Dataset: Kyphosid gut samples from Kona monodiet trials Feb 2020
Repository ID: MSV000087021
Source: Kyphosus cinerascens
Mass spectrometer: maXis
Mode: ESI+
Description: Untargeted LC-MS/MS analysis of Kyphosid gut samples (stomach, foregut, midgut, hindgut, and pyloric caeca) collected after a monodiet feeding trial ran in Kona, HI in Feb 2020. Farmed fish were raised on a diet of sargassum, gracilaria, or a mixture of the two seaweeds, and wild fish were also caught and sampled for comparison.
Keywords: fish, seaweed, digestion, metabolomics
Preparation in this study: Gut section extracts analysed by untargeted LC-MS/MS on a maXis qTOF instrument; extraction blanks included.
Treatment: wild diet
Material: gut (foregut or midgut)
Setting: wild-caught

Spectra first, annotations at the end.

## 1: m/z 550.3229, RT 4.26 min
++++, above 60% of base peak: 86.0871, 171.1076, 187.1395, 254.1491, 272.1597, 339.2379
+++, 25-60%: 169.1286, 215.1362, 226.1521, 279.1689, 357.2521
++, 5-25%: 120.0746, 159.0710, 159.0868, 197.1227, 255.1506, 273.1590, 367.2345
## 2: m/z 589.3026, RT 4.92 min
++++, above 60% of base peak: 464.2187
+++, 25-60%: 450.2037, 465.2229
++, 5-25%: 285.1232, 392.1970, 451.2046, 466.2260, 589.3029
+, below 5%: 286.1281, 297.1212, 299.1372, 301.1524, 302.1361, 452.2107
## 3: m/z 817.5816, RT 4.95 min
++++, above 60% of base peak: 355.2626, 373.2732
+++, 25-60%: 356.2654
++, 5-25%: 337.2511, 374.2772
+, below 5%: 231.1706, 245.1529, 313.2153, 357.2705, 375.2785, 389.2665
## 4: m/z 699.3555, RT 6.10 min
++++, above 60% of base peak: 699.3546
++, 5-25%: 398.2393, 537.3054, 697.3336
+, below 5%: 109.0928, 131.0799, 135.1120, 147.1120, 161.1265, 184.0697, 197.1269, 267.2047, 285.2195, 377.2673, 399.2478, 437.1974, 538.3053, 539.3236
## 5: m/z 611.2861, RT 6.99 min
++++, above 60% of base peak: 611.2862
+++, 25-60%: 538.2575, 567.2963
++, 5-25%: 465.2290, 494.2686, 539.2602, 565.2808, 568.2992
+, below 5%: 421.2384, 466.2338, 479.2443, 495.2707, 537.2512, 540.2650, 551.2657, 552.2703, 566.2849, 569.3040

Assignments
1 (550.3229): Likely formula C27H43N5O7 ([M+H]+, ion C27H44N5O7+).
Assigned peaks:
m/z 367.2345 C18H31N4O4+ (C9H13NO3 lost)
m/z 273.1590 C16H21N2O2+
m/z 272.1597 C12H22N3O4+
m/z 254.1491 C12H20N3O3+
m/z 226.1521 C6H20N5O4+
m/z 159.0868 C5H11N4O2+
2 (589.3026): Likely formula C33H40N4O6 ([M+H]+, ion C33H41N4O6+).
Assigned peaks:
m/z 589.3029 C33H41N4O6+ precursor
m/z 464.2187 C26H30N3O5+ (C7H11NO lost)
m/z 450.2037 C25H28N3O5+ (C8H13NO lost)
m/z 392.1970 C23H26N3O3+ (C10H15NO3 lost)
m/z 286.1281 C13H20NO6+
m/z 285.1232 C16H17N2O3+
Chance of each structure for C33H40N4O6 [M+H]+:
CC=C1C(=CC2=NC(=Cc3[nH]c(CC4NC(=O)C(CC)=C4C)c(C)c3CCC(=O)O)C(CCC(=O)O)=C2C)NC(=O)C1C (in silico): 13%
other: 87%
3 (817.5816): Ion formula C48H81O10+; adduct and structure open. Likely class: Steroids and steroid derivatives.
Assigned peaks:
m/z 373.2732 C24H37O3+
m/z 355.2626 C24H35O2+
m/z 337.2511 C24H33O+
m/z 313.2153 C21H29O2+
Chance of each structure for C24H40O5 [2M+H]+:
cholic acid, CC(CCC(=O)O)C1CCC2C3C(O)CC4CC(O)CCC4(C)C3CC(O)C12C: 30%
other: 70%
4 (699.3555): C36H44FN10O4+ fits the precursor and fragments; [M+H]+ of C36H43FN10O4. Structure not assigned.
Assigned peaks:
m/z 699.3546 C36H44FN10O4+ precursor
m/z 285.2195 C13H26FN6+
m/z 147.1120 C6H15N2O2+
m/z 135.1120 C5H15N2O2+
5 (611.2861): Likely formula C35H38N4O6 ([M+H]+, ion C35H39N4O6+). Likely class: Tetrapyrroles and derivatives.
Assigned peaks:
m/z 611.2862 C35H39N4O6+ precursor
m/z 567.2963 C34H39N4O4+ (CO2 lost)
m/z 565.2808 C34H37N4O4+ (CH2O2 lost)
m/z 551.2657 C33H35N4O4+ (C2H4O2 lost)
m/z 538.2575 C34H36NO5+ (CH3N3O lost)
m/z 537.2512 C32H33N4O4+ (C3H6O2 lost)
m/z 494.2686 C33H36NO3+ (C2H3N3O3 lost)
m/z 479.2443 C30H31N4O2+ (C5H8O4 lost)
m/z 466.2338 C26H32N3O5+ (C9H7NO lost)
m/z 465.2290 C29H29N4O2+ (C6H10O4 lost)
